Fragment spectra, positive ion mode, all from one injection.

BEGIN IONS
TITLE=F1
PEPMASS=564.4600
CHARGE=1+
564.4593 100 precursor
546.4496 5 C34H60NO4+ loss of H2O
508.3969 10 C30H54NO5+ loss of C4H8
270.2779 94 C17H36NO+
265.1422 12 C15H21O4+
221.1161 7 C13H17O3+
END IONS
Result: C34H62NO5+ fits the precursor and fragments; [M+H]+ of C34H61NO5. Structure not assigned. RT 29.5 min.

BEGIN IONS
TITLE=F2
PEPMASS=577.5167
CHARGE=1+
577.5169 100 precursor
265.2518 21 C18H33O+
247.2412 10 C18H31+
239.2358 13 C16H31O+
237.2200 3
165.1631 6 C12H21+
163.1477 6 C12H19+
153.1255 2
151.1475 9 C11H19+
149.1318 14 C11H17+
139.1120 2
137.1317 12 C10H17+
135.1162 26 C10H15+
125.1322 3 C9H17+
123.1163 24 C9H15+
121.1006 27 C9H13+
111.1163 15 C8H15+
111.0802 3
109.1007 54 C8H13+
107.0851 8 C8H11+
99.0803 3 C6H11O+
97.1008 32 C7H13+
95.0852 76 C7H11+
93.0694 5 C7H9+
END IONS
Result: Ion formula C37H69O4+; adduct and structure open. Likely class: Glycerolipids. Confidence 1.00. RT 29.1 min.

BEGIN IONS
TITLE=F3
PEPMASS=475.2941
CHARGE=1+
419.2321 48 C24H36O4P+ loss of C4H8
363.1702 100 C20H28O4P+
312.2959 12
311.2933 23
307.1082 52 C16H20O4P+
271.2797 5
270.2780 30
251.0456 9 C12H12O4P+
END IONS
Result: C28H44O4P+; most likely C28H43O4P as [M+H]+. No structure assigned. Likely class: Organic phosphoric acids and derivatives. Confidence 0.95. RT 29.3 min.
Structure candidates for C28H43O4P [M+H]+, most likely first: 0.34 bis(2,4-ditert-butylphenyl) hydrogen phosphate, CC(C)(C)c1ccc(OP(=O)(O)Oc2ccc(C(C)(C)C)cc2C(C)(C)C)c(C(C)(C)C)c1; 0.66 not listed

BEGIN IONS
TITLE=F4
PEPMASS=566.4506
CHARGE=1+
566.4512 25 precursor
298.3094 4
184.0726 18 C5H15NO4P+
124.9994 3
104.1067 100 C5H14NO+
END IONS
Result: Ion formula C30H65NO6P+; adduct and structure open. Likely class: Glycerophospholipids. Confidence 1.00. RT 31.3 min.

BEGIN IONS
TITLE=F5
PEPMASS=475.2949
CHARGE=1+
419.2318 32 C24H36O4P+ loss of C4H8
363.1700 100 C20H28O4P+
307.1077 57 C16H20O4P+
251.0454 9 C12H12O4P+
END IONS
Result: C28H44O4P+; most likely C28H43O4P as [M+H]+. No structure assigned. Likely class: Organic phosphoric acids and derivatives. Confidence 0.99. RT 30.3 min.
Structure candidates for C28H43O4P [M+H]+, most likely first: 0.36 bis(2,4-ditert-butylphenyl) hydrogen phosphate, CC(C)(C)c1ccc(OP(=O)(O)Oc2ccc(C(C)(C)C)cc2C(C)(C)C)c(C(C)(C)C)c1; 0.64 not listed

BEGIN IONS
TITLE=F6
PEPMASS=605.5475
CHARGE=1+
605.5472 100 precursor
341.3032 4 C21H41O3+
267.2668 7 C18H35O+
265.2513 25 C18H33O+
249.2571 2
247.2407 12 C18H31+
177.1636 2
165.1632 6 C12H21+
163.1476 5 C12H19+
153.1266 3 C10H17O+
151.1474 7 C11H19+
149.1318 12 C11H17+
137.1317 11 C10H17+
135.1161 23 C10H15+
125.1319 3 C9H17+
123.1163 24 C9H15+
121.1006 24 C9H13+
111.1163 20 C8H15+
111.0800 3 C7H11O+
109.1006 46 C8H13+
107.0851 6 C8H11+
97.1008 34 C7H13+
97.0645 2
95.0852 60 C7H11+
93.0695 7 C7H9+
END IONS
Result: C39H73O4+; most likely C39H74O5 as [M+H-H2O]+. No structure assigned. Likely class: Glycerolipids. Confidence 0.95. RT 30.4 min.

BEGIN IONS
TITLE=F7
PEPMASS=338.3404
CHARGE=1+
338.3401 100 precursor
321.3139 41 C22H41O+ loss of NH3
303.3033 45 C22H39+ loss of H2O + NH3
254.2469 4 C16H32NO+ loss of C6H12
240.2311 4 C15H30NO+ loss of C7H14
226.2157 5 C14H28NO+
219.2099 4
205.1940 4
198.1844 5 C12H24NO+
191.1788 5
184.1689 6 C11H22NO+
177.1630 9 C13H21+
170.1531 6 C10H20NO+
167.1423 4 C11H19O+
163.1474 12 C12H19+
156.1377 7 C9H18NO+
153.1269 6 C10H17O+
149.1319 17 C11H17+
142.1220 8 C8H16NO+
139.1111 6 C9H15O+
137.1319 5 C10H17+
135.1163 18 C10H15+
128.1065 12 C7H14NO+
125.1320 6 C9H17+
125.0956 7 C8H13O+
123.1164 10 C9H15+
121.1007 12 C9H13+
114.0909 15 C6H12NO+
111.1164 16 C8H15+
111.0800 7 C7H11O+
109.1008 13 C8H13+
107.0851 4 C8H11+
100.0753 8 C5H10NO+
97.1009 22 C7H13+
97.0645 5 C6H9O+
95.0852 15 C7H11+
END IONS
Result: C22H44NO+; most likely C22H43NO as [M+H]+. No structure assigned. Likely class: Fatty Acyls. Confidence 0.97. RT 29.8 min.

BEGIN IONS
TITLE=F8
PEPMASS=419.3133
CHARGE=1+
363.1693 16
307.1081 40
251.0454 42
153.0536 4 C8H9O3+
149.0227 100 C8H5O3+
END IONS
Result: C26H43O4+; most likely C26H42O4 as [M+H]+. No structure assigned. Likely class: Benzene and substituted derivatives. Confidence 0.93. RT 30.3 min.
Structure candidates for C26H42O4 [M+H]+, most likely first: 0.30 Diisononyl phthalate, CC(C)CCCCCCOC(=O)c1ccccc1C(=O)OCCCCCCC(C)C; 0.04 Octyl decyl phthalate, CCCCCCCCCCOC(=O)c1ccccc1C(=O)OCCCCCCCC; 0.66 not listed

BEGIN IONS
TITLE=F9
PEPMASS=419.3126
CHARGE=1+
363.1693 11
307.1078 23
251.0459 9
149.0226 100 C8H5O3+
END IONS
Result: C26H43O4+; most likely C26H42O4 as [M+H]+. No structure assigned. Likely class: Benzene and substituted derivatives. Confidence 0.93. RT 29.2 min.
Structure candidates for C26H42O4 [M+H]+, most likely first: 0.30 Diisononyl phthalate, CC(C)CCCCCCOC(=O)c1ccccc1C(=O)OCCCCCCC(C)C; 0.04 Octyl decyl phthalate, CCCCCCCCCCOC(=O)c1ccccc1C(=O)OCCCCCCCC; 0.66 not listed

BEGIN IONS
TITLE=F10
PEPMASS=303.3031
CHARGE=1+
303.3034 100 precursor
261.2567 6 C19H33+ loss of C3H6
247.2410 11 C18H31+ loss of C4H8
233.2254 8 C17H29+ loss of C5H10
221.2256 4 C16H29+ loss of C6H10
219.2099 9 C16H27+ loss of C6H12
205.1944 10 C15H25+ loss of C7H14
191.1788 13 C14H23+
177.1631 19 C13H21+
165.1629 3
163.1475 33 C12H19+
151.1475 4 C11H19+
149.1319 58 C11H17+
137.1319 7 C10H17+
135.1163 85 C10H15+
123.1164 18 C9H15+
121.1008 69 C9H13+
111.1165 4 C8H15+
109.1008 32 C8H13+
107.0852 34 C8H11+
97.1009 10 C7H13+
95.0853 42 C7H11+
93.0696 26 C7H9+
END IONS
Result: Ion formula C22H39+; adduct and structure open. Confidence 1.00. RT 29.1 min.
Structure candidates for C22H38 [M+H]+, most likely first: 0.11 CCC=CCC=CCC=CCC=CCCCCCCCCC (in silico); 0.89 not listed

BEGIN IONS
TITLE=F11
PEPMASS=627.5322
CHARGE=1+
627.5327 20 precursor
395.3138 8 C24H43O4+
341.3035 100 C21H41O3+
269.2249 6 C20H29+
267.2675 5 C18H35O+
203.1788 15 C15H23+
185.1306 3
175.1469 5 C13H19+
171.1163 5 C13H15+
161.1319 5 C12H17+
159.1164 5 C12H15+
157.1005 5 C12H13+
147.1163 8 C11H15+
145.1008 5 C11H13+
143.0858 4
137.1326 5 C10H17+
135.1163 4 C10H15+
133.1007 18 C10H13+
131.0850 9 C10H11+
129.0692 4
123.1165 14 C9H15+
121.1010 8 C9H13+
119.0851 24 C9H11+
117.0696 9 C9H9+
111.1163 5 C8H15+
109.1008 19 C8H13+
107.0852 8 C8H11+
105.0695 17 C8H9+
97.1008 11 C7H13+
95.0852 37 C7H11+
93.0697 14 C7H9+
91.0540 20 C7H7+
END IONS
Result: C41H71O4+; most likely C41H72O5 as [M+H-H2O]+. No structure assigned. Likely class: Glycerolipids. Confidence 0.95. RT 29.9 min.

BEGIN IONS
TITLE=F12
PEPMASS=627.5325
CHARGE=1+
627.5327 21 precursor
395.3138 10 C24H43O4+
341.3036 100 C21H41O3+
339.2890 3
269.2253 6 C20H29+
267.2679 4
203.1786 19 C15H23+
185.1319 4 C14H17+
175.1476 5 C13H19+
171.1161 6 C13H15+
161.1319 6 C12H17+
159.1164 5 C12H15+
157.1005 6 C12H13+
147.1163 9 C11H15+
145.1003 6 C11H13+
143.0845 4
137.1317 5 C10H17+
135.1167 5 C10H15+
133.1007 18 C10H13+
131.0851 9 C10H11+
129.0697 4
123.1163 12 C9H15+
123.0799 3
121.1008 12 C9H13+
119.0851 27 C9H11+
117.0695 10 C9H9+
111.1164 7 C8H15+
109.1008 25 C8H13+
107.0851 8 C8H11+
105.0696 18 C8H9+
97.1009 14 C7H13+
97.0644 3
95.0853 38 C7H11+
93.0696 16 C7H9+
91.0540 22 C7H7+
END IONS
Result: C41H71O4+; most likely C41H72O5 as [M+H-H2O]+. No structure assigned. Likely class: Glycerolipids. Confidence 0.95. RT 31.0 min.

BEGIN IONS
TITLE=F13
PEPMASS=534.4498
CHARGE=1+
534.4503 100 precursor
316.3195 2
298.3099 2
291.1944 18 C18H27O3+
270.2781 51 C17H36NO+
END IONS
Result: The ion is best explained as C33H60NO4+. RT 30.3 min.

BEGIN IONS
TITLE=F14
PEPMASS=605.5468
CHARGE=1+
605.5474 100 precursor
267.2671 7 C18H35O+
265.2515 27 C18H33O+
249.2558 2
247.2409 9 C18H31+
179.1795 2
177.1631 2
165.1630 6 C12H21+
163.1478 3 C12H19+
153.1272 3 C10H17O+
151.1475 6 C11H19+
149.1319 11 C11H17+
139.1115 2
137.1318 8 C10H17+
135.1163 23 C10H15+
125.1322 3 C9H17+
123.1164 21 C9H15+
121.1007 22 C9H13+
111.1164 17 C8H15+
111.0796 2
109.1008 41 C8H13+
107.0850 6 C8H11+
99.0798 2
97.1008 34 C7H13+
95.0852 57 C7H11+
93.0695 7 C7H9+
END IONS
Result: C39H73O4+; most likely C39H74O5 as [M+H-H2O]+. No structure assigned. Confidence 0.95. RT 29.3 min.

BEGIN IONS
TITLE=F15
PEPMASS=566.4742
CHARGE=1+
566.4760 100 precursor
548.4653 27 C34H62NO4+ loss of H2O
356.2416 3 C19H34NO5+
338.2309 2 C19H32NO4+
316.3206 1 C19H42NO2+
298.3093 11 C19H40NO+
295.1892 5 C17H27O4+
270.2782 2 C17H36NO+
END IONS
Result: Best formula C34H63NO5 as [M+H]+; not identified further. RT 29.3 min.

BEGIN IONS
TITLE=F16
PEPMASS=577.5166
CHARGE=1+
577.5175 88 precursor
265.2514 25 C18H33O+
247.2410 10 C18H31+
239.2361 12 C16H31O+
237.2199 4
177.1628 5 C13H21+
165.1629 7 C12H21+
163.1476 8 C12H19+
153.1268 3
151.1478 9 C11H19+
149.1318 18 C11H17+
137.1320 15 C10H17+
135.1163 33 C10H15+
125.1320 5 C9H17+
123.1164 34 C9H15+
121.1008 32 C9H13+
111.1165 20 C8H15+
111.0801 3
109.1008 70 C8H13+
107.0852 12 C8H11+
97.1009 44 C7H13+
95.0853 100 C7H11+
93.0696 12 C7H9+
END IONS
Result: Ion formula C37H69O4+; adduct and structure open. Likely class: Glycerolipids. Confidence 1.00. RT 31.1 min.

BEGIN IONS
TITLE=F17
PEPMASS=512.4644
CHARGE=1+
512.4654 100 precursor
494.4548 1
456.2711 2
316.3194 45 C19H42NO2+
298.3091 38 C19H40NO+
270.2779 2 C17H36NO+
197.1526 3 C12H21O2+
141.0903 3 C8H13O2+
END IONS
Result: Ion formula probably C31H62NO4+. Confidence 0.73. RT 28.9 min.

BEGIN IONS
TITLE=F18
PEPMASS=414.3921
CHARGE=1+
414.3924 100 precursor
270.2779 83 C17H36NO+
171.1372 74 C10H19O2+
END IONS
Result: Ion formula C25H52NO3+; adduct and structure open. Likely class: Fatty Acyls. Confidence 0.97. RT 29.8 min.

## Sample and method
Sample origin: Homo sapiens
Mass spectrometer: LTQ Orbitrap Velos
Preparation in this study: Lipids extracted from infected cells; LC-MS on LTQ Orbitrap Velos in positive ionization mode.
Time: 12 h post-infection
Strain: 2B4
Treatment: mock infection
Material: cells
Method: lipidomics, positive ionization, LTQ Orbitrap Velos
Dose: MOI 5
Project: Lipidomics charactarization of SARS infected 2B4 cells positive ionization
